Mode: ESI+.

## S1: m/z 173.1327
mz 173.1329; i 100; assignment C13H17+ (precursor),
mz 131.0860; i 47; assignment C10H11+ (C3H6 lost),
mz 158.1093; i 23; assignment C12H14+•,
mz 145.1016; i 19; assignment C11H13+ (C2H4 lost),
mz 138.0551; i 15,
mz 119.0859; i 8; assignment C9H11+ (C4H6 lost),
mz 143.0858; i 8; assignment C11H11+ (C2H6 lost),
mz 87.0447; i 8,
mz 132.0892; i 8,
mz 84.0450; i 5,
mz 102.0555; i 5,
mz 105.0705; i 5; assignment C8H9+ (C5H8 lost),
mz 144.0938; i 5; assignment C11H12+•,
mz 67.0550; i 4; assignment C5H7+,
mz 81.0707; i 4; assignment C6H9+ (C7H8 lost),
mz 128.0709; i 4,
mz 85.0290; i 4,
mz 159.1129; i 4,
mz 91.0547; i 3; assignment C7H7+ (C6H10 lost),
mz 74.0609; i 3,
mz 137.0600; i 3,
mz 129.0701; i 3; assignment C10H9+ (C3H8 lost)
The ion is C13H17+. Confidence 1.00. Eluted at 280 s.

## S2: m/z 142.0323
mz 142.0325; i 100; assignment C6H8NOS+ (precursor),
mz 80.0502; i 98; assignment C5H6N+ (CH2OS lost),
mz 114.0377; i 53; assignment C5H8NS+ (CO lost),
mz 71.0499; i 51; assignment C4H7O+ (C2HNS lost),
mz 72.0815; i 44,
mz 85.0655; i 34,
mz 125.0238; i 34,
mz 125.0964; i 25,
mz 107.0860; i 25,
mz 96.0451; i 22; assignment C5H6NO+ (CH2S lost),
mz 108.0449; i 19; assignment C6H6NO+ (H2S lost),
mz 97.0292; i 16,
mz 69.0343; i 12; assignment C4H5O+ (C2H3NS lost),
mz 68.0502; i 12; assignment C4H6N+ (C2H2OS lost),
mz 58.9959; i 11; assignment C2H3S+ (C4H5NO lost),
mz 97.1019; i 11,
mz 83.0498; i 10; assignment C5H7O+ (CHNS lost),
mz 83.0862; i 10,
mz 124.0764; i 10,
mz 124.0401; i 9,
mz 73.0656; i 8,
mz 114.0918; i 8
The ion is C6H8NOS+. Confidence 0.95. Eluted at 281 s.

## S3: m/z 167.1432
mz 167.1433; i 100; assignment C11H19O+ (precursor),
mz 107.0861; i 98; assignment C8H11+ (C3H8O lost),
mz 83.0499; i 97; assignment C5H7O+ (C6H12 lost),
mz 83.0862; i 85; assignment C6H11+ (C5H8O lost),
mz 125.0710; i 78,
mz 93.0706; i 69; assignment C7H9+ (C4H10O lost),
mz 121.1016; i 62; assignment C9H13+ (C2H6O lost),
mz 55.0551; i 61; assignment C4H7+,
mz 111.0810; i 53; assignment C7H11O+ (C4H8 lost),
mz 83.0610; i 50,
mz 81.0706; i 46; assignment C6H9+ (C5H10O lost),
mz 79.0550; i 45; assignment C6H7+ (C5H12O lost),
mz 122.0606; i 45,
mz 109.1018; i 43; assignment C8H13+ (C3H6O lost),
mz 121.0649; i 39,
mz 150.0552; i 36,
mz 69.0342; i 33; assignment C4H5O+ (C7H14 lost),
mz 140.0345; i 31,
mz 125.0966; i 29; assignment C8H13O+ (C3H6 lost),
mz 149.0966; i 29,
mz 97.0655; i 29; assignment C6H9O+ (C5H10 lost),
mz 97.1019; i 28; assignment C7H13+ (C4H6O lost)
The ion is C11H19O+. Confidence 1.00. Eluted at 281 s.

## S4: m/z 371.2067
mz 109.0653; i 100; assignment C7H9O+,
mz 107.0497; i 93; assignment C7H7O+,
mz 81.0706; i 90; assignment C6H9+,
mz 209.1540; i 77; assignment C13H21O2+,
mz 191.1433; i 76; assignment C13H19O+,
mz 248.1132; i 68,
mz 109.1018; i 61; assignment C8H13+,
mz 167.1435; i 60; assignment C11H19O+,
mz 149.1329; i 60; assignment C11H17+,
mz 371.2066; i 58; assignment C19H31O7+ (precursor),
mz 85.0291; i 55; assignment C4H5O2+,
mz 83.0862; i 51; assignment C6H11+,
mz 107.0861; i 48; assignment C8H11+,
mz 121.1017; i 45; assignment C9H13+,
mz 133.1016; i 45; assignment C10H13+,
mz 69.0707; i 39; assignment C5H9+,
mz 93.0705; i 35; assignment C7H9+,
mz 69.0343; i 33; assignment C4H5O+,
mz 123.1173; i 30; assignment C9H15+,
mz 127.0393; i 28; assignment C6H7O3+,
mz 83.0499; i 25; assignment C5H7O+,
mz 354.1578; i 24
The ion is C19H31O7+. Confidence 1.00. Eluted at 281 s.

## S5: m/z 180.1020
mz 105.0704; i 100; assignment C8H9+ (C2H5NO2 lost),
mz 106.0737; i 12,
mz 163.0870; i 11,
mz 135.0920; i 9,
mz 180.1003; i 8,
mz 107.0496; i 8; assignment C7H7O+ (C3H7NO lost),
mz 85.0291; i 6; assignment C4H5O2+ (C6H9N lost),
mz 121.0652; i 6; assignment C8H9O+ (C2H5NO lost),
mz 126.0555; i 6; assignment C6H8NO2+ (C4H6 lost),
mz 134.0604; i 5; assignment C8H8NO+ (C2H6O lost),
mz 94.0294; i 5; assignment C5H4NO+ (C5H10O lost),
mz 135.0808; i 5; assignment C9H11O+ (CH3NO lost),
mz 79.0550; i 5; assignment C6H7+,
mz 163.0753; i 5; assignment C10H11O2+ (NH3 lost),
mz 134.0968; i 4; assignment C9H12N+ (CH2O2 lost),
mz 87.0447; i 4; assignment C4H7O2+ (C6H7N lost),
mz 136.0760; i 4; assignment C8H10NO+ (C2H4O lost),
mz 97.0291; i 4,
mz 93.0705; i 4,
mz 137.0602; i 4,
mz 103.0548; i 4,
mz 108.0450; i 3
The ion is C10H14NO2+. Confidence 1.00. Eluted at 281 s.

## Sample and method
Species: Cyrtopodium glutiniferum
Mass spectrometer: Q Exactive Plus
Preparation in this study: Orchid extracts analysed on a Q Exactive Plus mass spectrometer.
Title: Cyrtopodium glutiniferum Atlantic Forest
